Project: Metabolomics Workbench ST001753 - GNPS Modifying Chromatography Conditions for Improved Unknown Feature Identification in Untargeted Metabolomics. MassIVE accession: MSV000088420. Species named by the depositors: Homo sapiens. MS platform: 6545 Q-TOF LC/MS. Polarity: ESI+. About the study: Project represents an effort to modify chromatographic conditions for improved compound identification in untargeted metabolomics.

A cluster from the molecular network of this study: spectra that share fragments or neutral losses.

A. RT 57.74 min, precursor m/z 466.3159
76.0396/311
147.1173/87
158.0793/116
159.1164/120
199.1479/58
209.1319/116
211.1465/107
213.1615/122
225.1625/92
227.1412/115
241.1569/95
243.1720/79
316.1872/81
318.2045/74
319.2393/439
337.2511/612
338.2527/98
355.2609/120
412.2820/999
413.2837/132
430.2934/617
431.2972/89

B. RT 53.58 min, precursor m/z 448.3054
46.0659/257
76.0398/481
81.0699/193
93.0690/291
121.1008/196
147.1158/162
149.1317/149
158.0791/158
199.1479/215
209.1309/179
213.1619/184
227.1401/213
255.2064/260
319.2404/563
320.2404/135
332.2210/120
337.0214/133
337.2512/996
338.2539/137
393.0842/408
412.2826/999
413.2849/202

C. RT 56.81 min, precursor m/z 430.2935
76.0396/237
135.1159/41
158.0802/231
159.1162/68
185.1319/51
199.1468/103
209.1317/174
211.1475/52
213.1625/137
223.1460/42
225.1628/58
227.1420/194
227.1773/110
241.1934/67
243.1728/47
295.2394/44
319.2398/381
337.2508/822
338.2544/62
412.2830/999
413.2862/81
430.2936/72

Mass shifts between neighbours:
A vs C: delta m/z 36.0225, +H4O2
B vs C: delta m/z 18.0119, +H2O

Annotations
C: Level 2: glycocholic acid | C26H43NO6 | [M+H-2H2O]+ | CC(CCC(=O)NCC(=O)O)C1CCC2C3C(O)CC4CC(O)CCC4(C)C3CC(O)C12C
A: Tentative: glycocholic acid (C26H43NO6, [M+H]+), CC(CCC(=O)NCC(=O)O)C1CCC2C3C(O)CC4CC(O)CCC4(C)C3CC(O)C12C, or a close isomer. The spectrum does not separate it from glycohyocholic acid (CC(CCC(=O)NCC(=O)O)C1CCC2C3C(O)C(O)C4CC(O)CCC4(C)C3CCC12C).
B: Main product ions: 412.2826 C26H38NO3+, 337.2512 C24H33O+, 319.2404 C24H31+. Ion formula C26H42NO5+; adduct and structure open.
